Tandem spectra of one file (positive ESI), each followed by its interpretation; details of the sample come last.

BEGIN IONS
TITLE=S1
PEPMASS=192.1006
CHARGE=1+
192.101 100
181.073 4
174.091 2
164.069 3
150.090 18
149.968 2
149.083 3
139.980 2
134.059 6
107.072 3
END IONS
Fragments: 174.091 C11H12NO+, 150.090 C9H12NO+, 134.059 C8H8NO+. Ion formula C11H14NO2+; adduct and structure open. Elutes at 123 s.

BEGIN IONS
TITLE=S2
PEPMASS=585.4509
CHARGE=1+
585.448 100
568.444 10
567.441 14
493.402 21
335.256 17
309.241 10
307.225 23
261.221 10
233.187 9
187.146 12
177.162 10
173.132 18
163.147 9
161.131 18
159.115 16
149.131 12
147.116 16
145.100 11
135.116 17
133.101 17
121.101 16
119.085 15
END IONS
Fragment formulas: 493.402 C34H53O2+, 307.225 C19H31O3+. Tentative composition C37H61O5+. Elutes at 508 s.

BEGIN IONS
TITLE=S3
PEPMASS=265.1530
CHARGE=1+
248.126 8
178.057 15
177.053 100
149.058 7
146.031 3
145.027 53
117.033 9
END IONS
Fragment formulas: 248.126 C14H18NO3+, 177.053 C10H9O3+, 145.027 C9H5O2+, 117.033 C8H5O+. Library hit: Feruloylputrescine; C14H20N2O3; [M+H]+; COc1cc(C=CC(=O)NCCCCN)ccc1O. Stereochemistry is not determined. Class: Cinnamic acids and derivatives. Elutes at 118 s.

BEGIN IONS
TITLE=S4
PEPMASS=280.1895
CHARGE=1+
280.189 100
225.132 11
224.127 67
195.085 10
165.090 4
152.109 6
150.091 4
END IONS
Fragments: 224.127 C12H18NO3+, 165.090 C10H13O2+, 150.091 C9H12NO+. Ion C16H26NO3+, likely [M+H]+ of C16H25NO3; structure open. Elutes at 349 s.

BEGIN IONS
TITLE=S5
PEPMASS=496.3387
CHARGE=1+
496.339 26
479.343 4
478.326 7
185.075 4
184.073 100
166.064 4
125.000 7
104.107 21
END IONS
Fragment formulas: 184.073 C5H15NO4P+, 104.107 C5H14NO+. lysophosphatidylcholine; LPC 16:0; C24H50NO7P; [M+H]+. Branching and the place of the chain on the backbone are not determined. Elutes at 349 s.

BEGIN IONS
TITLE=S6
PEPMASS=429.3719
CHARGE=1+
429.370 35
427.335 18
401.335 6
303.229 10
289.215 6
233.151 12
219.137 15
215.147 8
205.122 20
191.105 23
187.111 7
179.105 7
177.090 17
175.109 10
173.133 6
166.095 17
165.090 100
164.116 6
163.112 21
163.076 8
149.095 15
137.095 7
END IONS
Ion formula C29H49O2+; adduct and structure open. Class: Prenol lipids. Elutes at 556 s.

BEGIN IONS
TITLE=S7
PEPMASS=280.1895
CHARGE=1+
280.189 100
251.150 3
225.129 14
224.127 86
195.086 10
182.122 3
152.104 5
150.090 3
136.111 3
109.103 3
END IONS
Main product ions: 224.127 C12H18NO3+, 150.090 C9H12NO+. Ion C16H26NO3+, likely [M+H]+ of C16H25NO3; structure open. Elutes at 346 s.

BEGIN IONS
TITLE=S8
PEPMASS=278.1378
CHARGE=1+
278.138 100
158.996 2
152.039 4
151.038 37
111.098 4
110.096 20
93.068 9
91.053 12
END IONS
Assigned ions: 151.038 C8H7O3+, 110.096 C7H12N+, 91.053 C7H7+. Putatively Convolidine (C15H19NO4, [M+H]+): COc1cc(C(=O)OC2CC3CCC(C2)N3)ccc1O. (Benzenoids > Benzene and substituted derivatives). Elutes at 136 s.

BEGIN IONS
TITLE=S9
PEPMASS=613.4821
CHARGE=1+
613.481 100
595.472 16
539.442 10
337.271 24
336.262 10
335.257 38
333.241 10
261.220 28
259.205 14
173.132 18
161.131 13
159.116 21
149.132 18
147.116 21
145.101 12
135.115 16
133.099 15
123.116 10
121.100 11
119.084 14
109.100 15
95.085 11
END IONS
Ion C39H65O5+, likely [M+H]+ of C39H64O5; structure open. Class: Glycerolipids. Elutes at 497 s.

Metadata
Species: Capsicum annuum
Instrument: maXis
Material: yellow leaf
Method: maXis QTOF, C18, positive mode
Dataset: 3D Nightshade MaXis
Tags: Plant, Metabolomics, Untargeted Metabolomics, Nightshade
